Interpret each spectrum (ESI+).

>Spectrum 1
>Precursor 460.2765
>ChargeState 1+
mz:83.0609, y:6, ann:C4H7N2+
mz:84.0436, y:5, ann:C4H6NO+
mz:86.0975, y:23
mz:101.0703, y:7, ann:C4H9N2O+
mz:110.0679, y:4
mz:129.0653, y:42, ann:C5H9N2O2+
mz:129.1024, y:4
mz:140.0716, y:3
mz:169.1322, y:22, ann:C9H17N2O+
mz:170.1348, y:3
mz:185.0931, y:4
mz:196.1439, y:50, ann:C10H18N3O+
mz:197.1280, y:61, ann:C10H17N2O2+
mz:198.1308, y:9
mz:199.1763, y:4
mz:214.1540, y:100, ann:C10H20N3O2+
mz:215.1565, y:13
mz:219.1360, y:6
mz:224.1381, y:16, ann:C11H18N3O2+
mz:225.0987, y:4
mz:225.1230, y:4
mz:227.1719, y:3
mz:229.1547, y:5, ann:C11H21N2O3+
mz:242.1483, y:14, ann:C11H20N3O3+
mz:331.1970, y:3
mz:337.2236, y:6
mz:355.2324, y:6, ann:C17H31N4O4+
mz:442.2671, y:14
C20H38N5O7+; most likely C20H37N5O7 as [M+H]+. No structure assigned. Retention 2.2 min.

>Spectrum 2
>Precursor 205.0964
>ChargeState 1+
mz:91.0542, y:6, ann:C7H7+
mz:115.0533, y:20, ann:C9H7+ loss of C2H6N2O2
mz:116.0578, y:5
mz:117.0591, y:12
mz:118.0647, y:100, ann:C8H8N+ from *c1c[nH]c2ccccc12
mz:119.0681, y:8
mz:130.0643, y:23, ann:C9H8N+ indolylmethyl (quinolinium)
mz:131.0679, y:3
mz:132.0804, y:30, ann:C9H10N+ from *Cc1c[nH]c2ccccc12
mz:142.0647, y:21, ann:C10H8N+ loss of CH5NO2
mz:143.0722, y:53, ann:C10H9N+•
mz:144.0434, y:2
mz:144.0797, y:47, ann:C10H10N+ loss of CH3NO2
mz:145.0844, y:4
mz:146.0594, y:88, ann:C9H8NO+ loss of C2H5NO
mz:147.0625, y:6
mz:155.0590, y:4
mz:159.0909, y:17, ann:C10H11N2+ tryptophan immonium
mz:160.0735, y:3
mz:170.0592, y:19, ann:C11H8NO+ loss of H2O + NH3
mz:188.0693, y:10, ann:C11H10NO2+ loss of NH3
[M+H]+ of Tryptophan (C11H12N2O2); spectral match. NC(Cc1c[nH]c2ccccc12)C(=O)O. Retention 1.0 min.

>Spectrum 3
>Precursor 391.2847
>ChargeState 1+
mz:95.0860, y:10, ann:C7H11+
mz:105.0702, y:11, ann:C8H9+
mz:107.0859, y:10, ann:C8H11+
mz:109.1012, y:10, ann:C8H13+
mz:119.0852, y:12, ann:C9H11+
mz:121.1007, y:12, ann:C9H13+
mz:131.0851, y:9, ann:C10H11+
mz:133.1009, y:22, ann:C10H13+
mz:135.1165, y:25, ann:C10H15+
mz:145.1003, y:20, ann:C11H13+
mz:147.1163, y:34, ann:C11H15+
mz:149.1316, y:15, ann:C11H17+
mz:157.1006, y:10, ann:C12H13+
mz:159.1162, y:54, ann:C12H15+
mz:161.1320, y:29, ann:C12H17+
mz:173.1323, y:23, ann:C13H17+
mz:175.1475, y:13, ann:C13H19+
mz:177.1272, y:13, ann:C12H17O+
mz:185.1321, y:13, ann:C14H17+
mz:193.1216, y:10, ann:C12H17O2+
mz:195.1380, y:17, ann:C12H19O2+
mz:199.1471, y:16, ann:C15H19+
mz:213.1627, y:19, ann:C16H21+
mz:254.2023, y:11, ann:C19H26+•
mz:255.2096, y:11, ann:C19H27+
mz:337.2534, y:21
mz:355.2636, y:100, ann:C24H35O2+ loss of 2 H2O
mz:356.2665, y:24
C24H39O4+; most likely C24H38O4 as [M+H]+. No structure assigned. Class: Steroids and steroid derivatives. Retention 4.8 min.
Chance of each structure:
CC(CCC(=O)O)C1CCC2C3CC(=O)C4CC(O)CCC4(C)C3CCC12C as [M+H]+ 0.16
3beta,7beta-Dihydroxychol-5-en-24-oic Acid, CC(CCC(=O)O)C1CCC2C3C(O)C=C4CC(O)CCC4(C)C3CCC12C as [M+H]+ 0.06
Muricholic acid, CC(CCC(=O)O)C1CCC2C3C(O)C(O)C4CC(O)CCC4(C)C3CCC12C as [M+H-H2O]+ 0.04
12alpha-hydroxy-3-oxo-5beta-cholan-24-oate, CC(CCC(=O)O)C1CCC2C3CCC4CC(=O)CCC4(C)C3CC(O)C12C as [M+H]+ 0.04
other 0.70

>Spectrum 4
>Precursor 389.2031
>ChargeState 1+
mz:72.0807, y:5, ann:C4H10N+
mz:86.0963, y:52, ann:C5H12N+
mz:88.0408, y:6
mz:110.0699, y:9
mz:114.0559, y:8
mz:129.1382, y:6, ann:C7H17N2+
mz:136.0723, y:5
mz:141.0647, y:10, ann:C6H9N2O2+
mz:142.0684, y:7
mz:156.0770, y:5, ann:C6H10N3O2+
mz:157.1335, y:5, ann:C8H17N2O+
mz:159.0750, y:100, ann:C6H11N2O3+
mz:160.0723, y:10
mz:169.0611, y:6, ann:C7H9N2O3+
mz:187.0728, y:34, ann:C10H9N3O+•
mz:197.1245, y:5, ann:C5H17N4O4+
mz:201.1245, y:4
mz:203.1414, y:12
mz:212.1031, y:5, ann:C9H14N3O3+
mz:221.1013, y:5, ann:C9H17O6+
mz:227.0995, y:5
mz:244.1649, y:14, ann:C11H22N3O3+
mz:387.2944, y:5
C16H29N4O7+; most likely C16H28N4O7 as [M+H]+. No structure assigned. Retention 0.9 min.

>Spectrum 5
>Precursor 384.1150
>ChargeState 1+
mz:136.0611, y:12, ann:C5H6N5+ protonated adenine
mz:148.0616, y:2, ann:C6H6N5+
mz:162.0766, y:19, ann:C7H8N5+
mz:188.0555, y:15
mz:192.0513, y:15, ann:C7H6N5O2+
mz:206.0662, y:10
mz:234.0614, y:16, ann:C9H8N5O3+
mz:252.0719, y:100, ann:C9H10N5O4+ from *n1cnc2c(NC(CC(=O)O)C(=O)O)ncnc21
mz:253.0751, y:9
mz:384.1151, y:3, ann:C14H18N5O8+ precursor
[M+H]+ of S-N6-succinyladenosine (C14H17N5O8); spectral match. O=C(O)CC(Nc1ncnc2c1ncn2C1OC(CO)C(O)C1O)C(=O)O Regioisomers cannot be ruled out by MS2. Retention 0.7 min.

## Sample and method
Organism: Mus musculus
MS platform: impact
Method: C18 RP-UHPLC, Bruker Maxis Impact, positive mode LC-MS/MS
Tags: GNPS, Metabolomics, mus musculus
Accession: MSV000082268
